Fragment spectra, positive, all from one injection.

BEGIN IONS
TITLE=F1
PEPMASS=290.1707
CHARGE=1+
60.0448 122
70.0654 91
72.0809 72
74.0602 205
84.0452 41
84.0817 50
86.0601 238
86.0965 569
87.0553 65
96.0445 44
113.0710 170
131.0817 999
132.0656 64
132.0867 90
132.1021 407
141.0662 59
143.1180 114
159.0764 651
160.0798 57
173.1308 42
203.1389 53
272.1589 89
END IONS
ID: Likely formula C12H23N3O5 ([M+H]+, ion C12H24N3O5+). Likely class: Carboxylic acids and derivatives. Confidence 0.98. RT = 0.9 min.
Assigned peaks: 272.1589 = C12H22N3O4+ | 203.1389 = C9H19N2O3+ | 159.0764 = C6H11N2O3+ | 143.1180 = C7H15N2O+ | 141.0662 = C6H9N2O2+ | 132.1021 = C6H14NO2+ | 132.0656 = C5H10NO3+ | 131.0817 = C5H11N2O2+ | 113.0710 = C5H9N2O+ | 96.0445 = C5H6NO+ | 87.0553 = C3H7N2O+ | 86.0965 = C5H12N+ | 86.0601 = C4H8NO+ | 84.0817 = C5H10N+ | 84.0452 = C4H6NO+ | 74.0602 = C3H8NO+ | 72.0809 = C4H10N+ | 70.0654 = C4H8N+ | 60.0448 = C2H6NO+
Structure candidates for C12H23N3O5 [M+H]+, most likely first: Gly-Thr-Leu, CC(C)CC(NC(=O)C(NC(=O)CN)C(C)O)C(=O)O 15% | Gly-Thr-Ile, CCC(C)C(NC(=O)C(NC(=O)CN)C(C)O)C(=O)O 3% | none of these 82%

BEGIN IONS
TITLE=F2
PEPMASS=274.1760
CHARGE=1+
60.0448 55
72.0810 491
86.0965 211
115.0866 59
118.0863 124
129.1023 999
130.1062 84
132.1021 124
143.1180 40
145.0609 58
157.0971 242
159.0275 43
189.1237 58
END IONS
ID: Likely formula C12H23N3O4 ([M+H]+, ion C12H24N3O4+). Confidence 0.96. RT = 0.9 min.
Assigned peaks: 189.1237 = C8H17N2O3+ | 157.0971 = C7H13N2O2+ | 145.0609 = C5H9N2O3+ | 143.1180 = C7H15N2O+ | 132.1021 = C6H14NO2+ | 129.1023 = C6H13N2O+ | 118.0863 = C5H12NO2+ | 115.0866 = C5H11N2O+ | 86.0965 = C5H12N+ | 72.0810 = C4H10N+ | 60.0448 = C2H6NO+
Structure candidates for C12H23N3O4 [M+H]+, most likely first: Gly-Val-Val, CC(C)C(NC(=O)C(NC(=O)CN)C(C)C)C(=O)O 45% | Val-Gly-Val, CC(C)C(N)C(=O)NCC(=O)NC(C(=O)O)C(C)C 5% | none of these 50%

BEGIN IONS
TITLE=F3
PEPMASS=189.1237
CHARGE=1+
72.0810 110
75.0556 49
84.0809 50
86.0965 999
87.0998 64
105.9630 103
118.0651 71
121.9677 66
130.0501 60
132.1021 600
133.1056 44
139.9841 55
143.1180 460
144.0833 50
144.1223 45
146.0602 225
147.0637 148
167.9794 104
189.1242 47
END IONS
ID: Neutral formula C8H16N2O3 ([M+H]+); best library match Gly-Ile, SMILES CCC(C)C(NC(=O)CN)C(=O)O. Regioisomers cannot be ruled out by MS2. (Organic acids and derivatives / Carboxylic acids and derivatives). RT = 0.9 min.
Assigned peaks: 189.1242 = C8H17N2O3+ precursor | 143.1180 = C7H15N2O+ | 132.1021 = C6H14NO2+ | 130.0501 = C5H8NO3+ | 86.0965 = C5H12N+ | 84.0809 = C5H10N+ | 75.0556 = C2H7N2O+ | 72.0810 = C4H10N+

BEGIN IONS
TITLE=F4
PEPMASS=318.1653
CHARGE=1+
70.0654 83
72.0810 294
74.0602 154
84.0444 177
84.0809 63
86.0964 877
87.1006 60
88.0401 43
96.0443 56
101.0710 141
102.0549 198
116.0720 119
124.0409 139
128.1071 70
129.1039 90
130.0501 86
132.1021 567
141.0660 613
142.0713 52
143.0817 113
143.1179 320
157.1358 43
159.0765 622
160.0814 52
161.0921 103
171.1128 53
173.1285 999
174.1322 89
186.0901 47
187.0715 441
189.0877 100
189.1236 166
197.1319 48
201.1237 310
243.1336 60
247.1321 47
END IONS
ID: Likely formula C13H23N3O6 ([M+H]+, ion C13H24N3O6+). Confidence 1.00. RT = 0.9 min.
Assigned peaks: 243.1336 = C11H19N2O4+ | 201.1237 = C9H17N2O3+ | 189.1236 = C8H17N2O3+ | 189.0877 = C7H13N2O4+ | 187.0715 = C7H11N2O4+ | 173.1285 = C8H17N2O2+ | 171.1128 = C8H15N2O2+ | 161.0921 = C6H13N2O3+ | 159.0765 = C6H11N2O3+ | 143.1179 = C7H15N2O+ | 143.0817 = C6H11N2O2+ | 141.0660 = C6H9N2O2+ | 132.1021 = C6H14NO2+ | 130.0501 = C5H8NO3+ | 128.1071 = C7H14NO+ | 102.0549 = C4H8NO2+ | 101.0710 = C4H9N2O+ | 96.0443 = C5H6NO+ | 88.0401 = C3H6NO2+ | 86.0964 = C5H12N+ | 84.0809 = C5H10N+ | 84.0444 = C4H6NO+ | 74.0602 = C3H8NO+ | 72.0810 = C4H10N+ | 70.0654 = C4H8N+

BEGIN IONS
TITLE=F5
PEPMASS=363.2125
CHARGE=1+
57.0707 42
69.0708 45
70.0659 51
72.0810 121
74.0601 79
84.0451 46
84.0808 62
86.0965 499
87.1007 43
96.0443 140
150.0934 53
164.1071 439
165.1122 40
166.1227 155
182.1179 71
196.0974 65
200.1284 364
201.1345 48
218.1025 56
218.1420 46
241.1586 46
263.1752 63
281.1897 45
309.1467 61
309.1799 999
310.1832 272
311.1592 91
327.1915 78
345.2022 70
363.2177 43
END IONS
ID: Likely formula C16H30N2O7 ([M+H]+, ion C16H31N2O7+). Confidence 0.98. RT = 0.9 min.
Assigned peaks: 345.2022 = C16H29N2O6+ | 327.1915 = C16H27N2O5+ | 311.1592 = C15H23N2O5+ | 309.1799 = C16H25N2O4+ | 263.1752 = C15H23N2O2+ | 218.1025 = C9H16NO5+ | 200.1284 = C10H18NO3+ | 196.0974 = C10H14NO3+ | 182.1179 = C10H16NO2+ | 166.1227 = C10H16NO+ | 164.1071 = C10H14NO+ | 96.0443 = C5H6NO+ | 86.0965 = C5H12N+ | 84.0808 = C5H10N+ | 84.0451 = C4H6NO+ | 74.0601 = C3H8NO+ | 72.0810 = C4H10N+ | 70.0659 = C4H8N+ | 69.0708 = C5H9+ | 57.0707 = C4H9+

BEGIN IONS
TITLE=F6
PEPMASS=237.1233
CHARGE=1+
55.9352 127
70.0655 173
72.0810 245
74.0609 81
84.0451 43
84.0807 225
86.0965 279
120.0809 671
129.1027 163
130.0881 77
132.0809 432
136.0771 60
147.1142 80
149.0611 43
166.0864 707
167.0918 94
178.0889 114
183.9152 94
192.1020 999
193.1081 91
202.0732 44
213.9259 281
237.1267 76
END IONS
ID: Likely formula C12H16N2O3 ([M+H]+, ion C12H17N2O3+). Likely class: Carboxylic acids and derivatives. Confidence 0.98. RT = 0.9 min.
Assigned peaks: 192.1020 = C11H14NO2+ | 166.0864 = C9H12NO2+ | 132.0809 = C9H10N+ | 129.1027 = C6H13N2O+ | 120.0809 = C8H10N+ | 86.0965 = C5H12N+ | 84.0807 = C5H10N+ | 84.0451 = C4H6NO+ | 74.0609 = C3H8NO+ | 72.0810 = C4H10N+ | 70.0655 = C4H8N+

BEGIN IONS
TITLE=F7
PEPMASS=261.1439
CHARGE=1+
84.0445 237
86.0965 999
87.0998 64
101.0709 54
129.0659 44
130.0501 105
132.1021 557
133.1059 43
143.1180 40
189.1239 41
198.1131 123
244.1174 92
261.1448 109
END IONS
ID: Putatively gamma-Glutamylleucine (C11H20N2O5, [M+H]+): CC(C)CC(NC(=O)CCC(N)C(=O)O)C(=O)O Stereochemistry is not determined. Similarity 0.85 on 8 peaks. RT = 1.0 min.
Assigned peaks: 261.1448 = C11H21N2O5+ precursor | 244.1174 = C11H18NO5+ | 198.1131 = C10H16NO3+ | 132.1021 = C6H14NO2+ | 130.0501 = C5H8NO3+ | 86.0965 = C5H12N+ | 84.0445 = C4H6NO+

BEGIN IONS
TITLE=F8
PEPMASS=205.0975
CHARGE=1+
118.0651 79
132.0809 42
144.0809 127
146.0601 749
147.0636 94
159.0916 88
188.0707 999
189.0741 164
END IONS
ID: Putatively Tryptophan (C11H12N2O2, [M+H]+): NC(Cc1c[nH]c2ccccc12)C(=O)O The spectrum does not separate it from O=C(O)CNCc1c[nH]c2ccccc12. Compound class: Organoheterocyclic compounds > Indoles and derivatives. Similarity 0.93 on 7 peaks. RT = 1.0 min.
Assigned peaks: 188.0707 = C11H10NO2+ | 159.0916 = C10H11N2+ | 146.0601 = C9H8NO+ | 144.0809 = C10H10N+ | 132.0809 = C9H10N+ | 118.0651 = C8H8N+

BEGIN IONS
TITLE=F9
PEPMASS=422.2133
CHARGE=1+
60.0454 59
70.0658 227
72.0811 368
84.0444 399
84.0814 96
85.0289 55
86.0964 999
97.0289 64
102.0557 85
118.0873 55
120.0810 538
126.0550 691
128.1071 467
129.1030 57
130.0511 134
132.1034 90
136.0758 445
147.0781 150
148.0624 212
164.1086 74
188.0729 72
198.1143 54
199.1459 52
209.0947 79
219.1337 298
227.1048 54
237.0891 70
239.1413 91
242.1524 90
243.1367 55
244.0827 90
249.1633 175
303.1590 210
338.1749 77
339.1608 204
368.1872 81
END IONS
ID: Composition C17H32N3O9+; not identified further. This ion alone may not settle the call. Confidence 0.96. RT = 1.0 min.
Assigned peaks: 303.1590 = C16H21N3O3+• | 244.0827 = C10H14NO6+ | 219.1337 = C9H19N2O4+ | 148.0624 = C8H8N2O+• | 136.0758 = C8H10NO+ | 129.1030 = C6H13N2O+ | 128.1071 = C7H14NO+ | 126.0550 = C6H8NO2+ | 120.0810 = C8H10N+ | 118.0873 = C5H12NO2+ | 102.0557 = C4H8NO2+ | 97.0289 = C5H5O2+ | 86.0964 = C5H12N+ | 85.0289 = C4H5O2+ | 84.0814 = C5H10N+ | 84.0444 = C4H6NO+ | 72.0811 = C4H10N+ | 70.0658 = C4H8N+ | 60.0454 = C2H6NO+

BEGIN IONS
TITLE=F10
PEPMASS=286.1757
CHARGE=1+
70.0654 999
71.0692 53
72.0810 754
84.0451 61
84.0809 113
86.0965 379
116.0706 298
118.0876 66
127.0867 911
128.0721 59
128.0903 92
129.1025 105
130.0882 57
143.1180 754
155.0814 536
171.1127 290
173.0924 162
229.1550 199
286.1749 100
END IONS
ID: Likely formula C13H23N3O4 ([M+H]+, ion C13H24N3O4+). Likely class: Carboxylic acids and derivatives. Confidence 1.00. RT = 1.1 min.
Assigned peaks: 286.1749 = C13H24N3O4+ precursor | 229.1550 = C11H21N2O3+ | 173.0924 = C7H13N2O3+ | 171.1127 = C8H15N2O2+ | 155.0814 = C7H11N2O2+ | 143.1180 = C7H15N2O+ | 129.1025 = C6H13N2O+ | 127.0867 = C6H11N2O+ | 116.0706 = C5H10NO2+ | 86.0965 = C5H12N+ | 84.0809 = C5H10N+ | 84.0451 = C4H6NO+ | 72.0810 = C4H10N+ | 70.0654 = C4H8N+

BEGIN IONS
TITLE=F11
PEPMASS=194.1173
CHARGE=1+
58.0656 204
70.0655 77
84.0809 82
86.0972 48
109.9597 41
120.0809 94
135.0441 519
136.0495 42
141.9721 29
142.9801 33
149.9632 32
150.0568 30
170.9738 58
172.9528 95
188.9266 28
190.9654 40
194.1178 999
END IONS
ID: Composition C11H16NO2+; not identified further. Confidence 0.99. RT = 1.1 min.
Assigned peaks: 194.1178 = C11H16NO2+ precursor | 135.0441 = C8H7O2+ | 120.0809 = C8H10N+ | 86.0972 = C5H12N+ | 84.0809 = C5H10N+ | 70.0655 = C4H8N+ | 58.0656 = C3H8N+

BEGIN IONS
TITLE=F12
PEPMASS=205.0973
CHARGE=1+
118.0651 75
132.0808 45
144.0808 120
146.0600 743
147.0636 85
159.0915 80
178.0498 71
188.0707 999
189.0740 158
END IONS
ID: Putatively Tryptophan (C11H12N2O2, [M+H]+): NC(Cc1c[nH]c2ccccc12)C(=O)O The isomer O=C(O)CNCc1c[nH]c2ccccc12 fits about as well. Compound class: Organoheterocyclic compounds / Indoles and derivatives. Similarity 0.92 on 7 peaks. RT = 1.1 min.
Assigned peaks: 188.0707 = C11H10NO2+ | 159.0915 = C10H11N2+ | 146.0600 = C9H8NO+ | 144.0808 = C10H10N+ | 132.0808 = C9H10N+ | 118.0651 = C8H8N+

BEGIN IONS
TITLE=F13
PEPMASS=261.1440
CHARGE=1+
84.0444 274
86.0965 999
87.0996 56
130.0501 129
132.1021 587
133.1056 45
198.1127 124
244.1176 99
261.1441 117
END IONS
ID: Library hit: gamma-Glutamylleucine; C11H20N2O5; [M+H]+; CC(C)CC(NC(=O)CCC(N)C(=O)O)C(=O)O. Stereochemistry is not determined. Belongs to Carboxylic acids and derivatives. RT = 1.1 min.
Assigned peaks: 261.1441 = C11H21N2O5+ precursor | 244.1176 = C11H18NO5+ | 198.1127 = C10H16NO3+ | 132.1021 = C6H14NO2+ | 130.0501 = C5H8NO3+ | 86.0965 = C5H12N+ | 84.0444 = C4H6NO+

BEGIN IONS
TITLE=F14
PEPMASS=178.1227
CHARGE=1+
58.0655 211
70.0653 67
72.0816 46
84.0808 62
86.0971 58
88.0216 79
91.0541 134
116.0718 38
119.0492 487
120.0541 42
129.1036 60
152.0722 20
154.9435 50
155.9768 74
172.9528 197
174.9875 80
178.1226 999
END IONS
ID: Composition C11H16NO+; not identified further. Confidence 0.99. RT = 1.2 min.
Assigned peaks: 178.1226 = C11H16NO+ precursor | 119.0492 = C8H7O+ | 91.0541 = C7H7+ | 86.0971 = C5H12N+ | 84.0808 = C5H10N+ | 72.0816 = C4H10N+ | 70.0653 = C4H8N+ | 58.0655 = C3H8N+
Structure candidates for C11H16NO [M]+, most likely first: (2-formylphenyl)methyl-trimethylazanium, C[N+](C)(C)Cc1ccccc1C=O 28% | (3-formylphenyl)methyl-trimethylazanium, C[N+](C)(C)Cc1cccc(C=O)c1 22% | trimethyl(phenacyl)azanium, C[N+](C)(C)CC(=O)c1ccccc1 10% | none of these 40%

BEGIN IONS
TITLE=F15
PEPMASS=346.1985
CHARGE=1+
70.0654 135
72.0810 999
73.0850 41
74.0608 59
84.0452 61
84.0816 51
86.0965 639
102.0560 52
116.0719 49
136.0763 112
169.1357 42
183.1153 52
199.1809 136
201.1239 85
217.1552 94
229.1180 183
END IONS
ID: Likely formula C15H27N3O6 ([M+H]+, ion C15H28N3O6+). Confidence 0.99. RT = 1.2 min.
Assigned peaks: 229.1180 = C10H17N2O4+ | 217.1552 = C10H21N2O3+ | 201.1239 = C9H17N2O3+ | 199.1809 = C11H23N2O+ | 136.0763 = C8H10NO+ | 102.0560 = C4H8NO2+ | 86.0965 = C5H12N+ | 84.0816 = C5H10N+ | 84.0452 = C4H6NO+ | 74.0608 = C3H8NO+ | 72.0810 = C4H10N+ | 70.0654 = C4H8N+

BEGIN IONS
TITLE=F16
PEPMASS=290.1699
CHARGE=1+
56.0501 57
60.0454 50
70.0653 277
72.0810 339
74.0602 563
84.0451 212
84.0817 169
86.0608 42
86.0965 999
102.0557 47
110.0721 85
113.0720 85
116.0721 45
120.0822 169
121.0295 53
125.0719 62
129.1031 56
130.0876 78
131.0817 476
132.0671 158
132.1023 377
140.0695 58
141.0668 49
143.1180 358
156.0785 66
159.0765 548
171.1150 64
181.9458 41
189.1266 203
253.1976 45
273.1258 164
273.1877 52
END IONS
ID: Likely formula C12H23N3O5 ([M+H]+, ion C12H24N3O5+). Likely class: Carboxylic acids and derivatives. Confidence 0.98. RT = 1.2 min.
Assigned peaks: 189.1266 = C11H15N3+• | 159.0765 = C6H11N2O3+ | 143.1180 = C7H15N2O+ | 141.0668 = C6H9N2O2+ | 132.1023 = C6H14NO2+ | 131.0817 = C5H11N2O2+ | 129.1031 = C6H13N2O+ | 125.0719 = C6H9N2O+ | 121.0295 = C7H5O2+ | 113.0720 = C5H9N2O+ | 110.0721 = C5H8N3+ | 102.0557 = C4H8NO2+ | 86.0965 = C5H12N+ | 86.0608 = C4H8NO+ | 84.0817 = C5H10N+ | 84.0451 = C4H6NO+ | 74.0602 = C3H8NO+ | 72.0810 = C4H10N+ | 70.0653 = C4H8N+ | 60.0454 = C2H6NO+ | 56.0501 = C3H6N+
Structure candidates for C12H23N3O5 [M+H]+, most likely first: Thr-Gly-Leu, CC(C)CC(NC(=O)CNC(=O)C(N)C(C)O)C(=O)O 29% | Thr-Gly-Ile, CCC(C)C(NC(=O)CNC(=O)C(N)C(C)O)C(=O)O 13% | none of these 58%

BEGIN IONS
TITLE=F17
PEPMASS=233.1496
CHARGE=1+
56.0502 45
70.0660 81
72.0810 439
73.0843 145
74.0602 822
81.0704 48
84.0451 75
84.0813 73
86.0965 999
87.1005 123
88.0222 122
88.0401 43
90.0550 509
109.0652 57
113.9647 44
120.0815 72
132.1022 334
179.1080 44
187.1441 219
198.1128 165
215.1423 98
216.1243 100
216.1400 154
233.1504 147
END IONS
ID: Composition C10H21N2O4+; not identified further. Confidence 1.00. RT = 1.3 min.
Assigned peaks: 233.1504 = C10H21N2O4+ precursor | 216.1243 = C10H18NO4+ | 198.1128 = C10H16NO3+ | 187.1441 = C9H19N2O2+ | 132.1022 = C6H14NO2+ | 120.0815 = C8H10N+ | 109.0652 = C7H9O+ | 90.0550 = C3H8NO2+ | 88.0401 = C3H6NO2+ | 86.0965 = C5H12N+ | 84.0813 = C5H10N+ | 84.0451 = C4H6NO+ | 81.0704 = C6H9+ | 74.0602 = C3H8NO+ | 72.0810 = C4H10N+ | 70.0660 = C4H8N+ | 56.0502 = C3H6N+

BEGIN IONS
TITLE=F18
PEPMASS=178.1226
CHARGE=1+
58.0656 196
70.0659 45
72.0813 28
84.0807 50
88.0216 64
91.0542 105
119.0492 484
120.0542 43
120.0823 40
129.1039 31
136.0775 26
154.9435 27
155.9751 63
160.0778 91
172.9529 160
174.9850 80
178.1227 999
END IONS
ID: Composition C11H16NO+; not identified further. Likely class: Benzene and substituted derivatives. Confidence 0.99. RT = 1.4 min.
Assigned peaks: 178.1227 = C11H16NO+ precursor | 119.0492 = C8H7O+ | 91.0542 = C7H7+ | 84.0807 = C5H10N+ | 72.0813 = C4H10N+ | 70.0659 = C4H8N+ | 58.0656 = C3H8N+
Structure candidates for C11H16NO [M]+, most likely first: (2-formylphenyl)methyl-trimethylazanium, C[N+](C)(C)Cc1ccccc1C=O 28% | (3-formylphenyl)methyl-trimethylazanium, C[N+](C)(C)Cc1cccc(C=O)c1 22% | trimethyl(phenacyl)azanium, C[N+](C)(C)CC(=O)c1ccccc1 10% | none of these 40%

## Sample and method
Source: Mus musculus
Mass spectrometer: Q-Exactive
Preparation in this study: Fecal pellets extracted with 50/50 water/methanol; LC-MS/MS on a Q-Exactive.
Sample: medium: high-fat diet; latitude and longitude as deposited: 32.84 N, 117.26 W; cage: 11; material: feces; setting: On counter; extract: 50/50 water/methanol; genotype: LDLR knockout; dose: 4 weeks; time: collection 9; treatment: room air control
Study: Mouse Fecal Metabolites
